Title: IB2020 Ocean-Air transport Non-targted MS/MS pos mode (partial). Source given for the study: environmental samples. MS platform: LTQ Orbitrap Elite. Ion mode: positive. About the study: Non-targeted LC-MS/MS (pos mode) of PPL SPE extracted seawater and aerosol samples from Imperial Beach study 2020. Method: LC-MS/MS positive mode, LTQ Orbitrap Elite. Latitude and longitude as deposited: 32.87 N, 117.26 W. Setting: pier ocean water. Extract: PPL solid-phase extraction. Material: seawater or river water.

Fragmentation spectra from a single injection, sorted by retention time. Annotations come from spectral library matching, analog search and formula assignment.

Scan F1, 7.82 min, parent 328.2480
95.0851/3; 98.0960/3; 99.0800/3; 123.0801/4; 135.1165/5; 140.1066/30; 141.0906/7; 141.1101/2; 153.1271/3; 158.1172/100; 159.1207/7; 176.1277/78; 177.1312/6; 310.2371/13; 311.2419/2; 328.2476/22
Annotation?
Main product ions: 310.2371 C18H32NO3+, 176.1277 C8H18NO3+, 158.1172 C8H16NO2+, 140.1066 C8H14NO+, 135.1165 C10H15+, 123.0801 C8H11O+. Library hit: CC(C)CC1NC(=O)CCCCCCCC(C)OC(=O)CC1O; C18H33NO4; [M+H]+.

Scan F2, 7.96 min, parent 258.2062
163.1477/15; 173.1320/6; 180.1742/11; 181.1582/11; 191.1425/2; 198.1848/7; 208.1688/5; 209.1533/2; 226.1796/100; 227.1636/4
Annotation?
Peaks explained: 226.1796 C13H24NO2+, 181.1582 C12H21O+, 180.1742 C12H22N+, 163.1477 C12H19+. Likely formula C14H27NO3 ([M+H]+, ion C14H28NO3+). Confidence 0.97.
Possible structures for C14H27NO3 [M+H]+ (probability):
- COC(=O)CCCCCCCCCCCC(N)=O (in silico), p=0.09
- 14-amino-14-oxotetradecanoic acid, NC(=O)CCCCCCCCCCCCC(=O)O (in silico), p=0.03
- something else, p=0.88

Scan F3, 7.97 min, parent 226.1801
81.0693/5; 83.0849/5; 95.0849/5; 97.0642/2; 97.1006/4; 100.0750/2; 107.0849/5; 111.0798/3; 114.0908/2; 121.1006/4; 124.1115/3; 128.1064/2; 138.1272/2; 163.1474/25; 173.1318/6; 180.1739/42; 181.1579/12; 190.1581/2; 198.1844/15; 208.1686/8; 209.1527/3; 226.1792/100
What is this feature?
Peaks explained: 198.1844 C12H24NO+, 181.1579 C12H21O+, 180.1739 C12H22N+, 163.1474 C12H19+. Composition C13H24NO2+; not identified further. Confidence 1.00.

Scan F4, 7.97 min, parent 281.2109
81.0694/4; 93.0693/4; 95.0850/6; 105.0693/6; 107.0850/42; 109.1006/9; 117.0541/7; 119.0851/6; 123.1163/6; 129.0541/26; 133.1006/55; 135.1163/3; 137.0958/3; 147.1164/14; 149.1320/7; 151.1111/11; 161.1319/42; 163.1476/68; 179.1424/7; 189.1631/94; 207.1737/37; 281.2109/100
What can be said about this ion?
Main product ions: 189.1631 C14H21+, 163.1476 C12H19+. Composition C17H29O3+; not identified further. Confidence 1.00.

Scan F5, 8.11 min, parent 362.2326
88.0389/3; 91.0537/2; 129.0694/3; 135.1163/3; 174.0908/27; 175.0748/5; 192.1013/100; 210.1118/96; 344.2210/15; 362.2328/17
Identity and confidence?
Peaks explained: 344.2210 C21H30NO3+, 210.1118 C11H16NO3+, 192.1013 C11H14NO2+, 174.0908 C11H12NO+. Likely formula C21H31NO4 ([M+H]+, ion C21H32NO4+). Confidence 0.72.

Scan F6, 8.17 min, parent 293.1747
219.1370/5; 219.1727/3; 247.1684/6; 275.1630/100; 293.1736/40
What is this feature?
Assigned ions: 275.1630 C17H23O3+, 247.1684 C16H23O2+, 219.1370 C14H19O2+. Likely formula C17H24O4 ([M+H]+, ion C17H25O4+). Confidence 0.86.

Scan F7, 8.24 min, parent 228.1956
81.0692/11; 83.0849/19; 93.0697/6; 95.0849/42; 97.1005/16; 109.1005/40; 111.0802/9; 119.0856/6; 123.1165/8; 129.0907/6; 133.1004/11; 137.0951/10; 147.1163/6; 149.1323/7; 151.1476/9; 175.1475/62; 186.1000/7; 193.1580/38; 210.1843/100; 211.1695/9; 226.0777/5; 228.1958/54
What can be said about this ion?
Fragment formulas: 210.1843 C13H24NO+, 193.1580 C13H21O+, 175.1475 C13H19+, 109.1005 C8H13+, 95.0849 C7H11+, 83.0849 C6H11+. Composition C13H26NO2+; not identified further. Confidence 1.00.

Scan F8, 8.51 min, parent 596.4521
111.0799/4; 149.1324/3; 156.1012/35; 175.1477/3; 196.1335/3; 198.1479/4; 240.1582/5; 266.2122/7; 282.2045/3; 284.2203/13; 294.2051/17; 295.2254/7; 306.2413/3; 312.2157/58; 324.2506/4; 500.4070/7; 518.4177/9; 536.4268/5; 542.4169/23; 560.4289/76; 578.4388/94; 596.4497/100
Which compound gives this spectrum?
Fragment formulas: 578.4388 C34H60NO6+, 560.4289 C34H58NO5+, 312.2157 C17H30NO4+. Composition C34H62NO7+; not identified further. Confidence 0.91.

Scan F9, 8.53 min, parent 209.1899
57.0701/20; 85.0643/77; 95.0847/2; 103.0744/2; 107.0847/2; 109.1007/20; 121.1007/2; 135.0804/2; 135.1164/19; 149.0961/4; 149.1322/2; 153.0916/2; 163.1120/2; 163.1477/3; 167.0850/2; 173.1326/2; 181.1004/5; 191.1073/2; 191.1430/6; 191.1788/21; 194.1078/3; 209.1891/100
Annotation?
Fragment formulas: 191.1788 C14H23+, 109.1007 C8H13+, 85.0643 C5H9O+, 57.0701 C4H9+. Composition C14H25O+; not identified further. Confidence 1.00.

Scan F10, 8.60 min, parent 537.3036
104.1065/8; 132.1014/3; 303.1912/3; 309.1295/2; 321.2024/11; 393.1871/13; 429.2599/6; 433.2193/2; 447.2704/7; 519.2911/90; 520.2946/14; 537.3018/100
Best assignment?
Peaks explained: 519.2911 C27H44NaO8+, 447.2704 C24H40NaO6+, 393.1871 C19H30NaO7+, 321.2024 C17H30NaO4+. Likely formula C27H46O9 ([M+Na]+, ion C27H46NaO9+). Confidence 0.96.

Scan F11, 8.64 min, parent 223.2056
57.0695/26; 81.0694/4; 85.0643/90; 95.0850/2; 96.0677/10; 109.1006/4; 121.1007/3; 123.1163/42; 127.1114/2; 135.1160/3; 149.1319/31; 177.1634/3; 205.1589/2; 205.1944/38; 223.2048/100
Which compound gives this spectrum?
Main product ions: 205.1944 C15H25+, 149.1319 C11H17+, 123.1163 C9H15+, 85.0643 C5H9O+, 81.0694 C6H9+, 57.0695 C4H9+. Composition C15H27O+; not identified further. Confidence 1.00.

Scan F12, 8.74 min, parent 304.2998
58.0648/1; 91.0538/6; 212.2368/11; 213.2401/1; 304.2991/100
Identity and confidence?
Fragment formulas: 212.2368 C14H30N+, 91.0538 C7H7+, 58.0648 C3H8N+. Benzododecinium, CCCCCCCCCCCC[N+](C)(C)Cc1ccccc1 or a close isomer (C21H38N, [M]+). Class: Benzene and substituted derivatives. Confidence 0.96.
Possible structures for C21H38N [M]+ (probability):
- Benzododecinium, CCCCCCCCCCCC[N+](C)(C)Cc1ccccc1, p=0.96
- something else, p=0.04
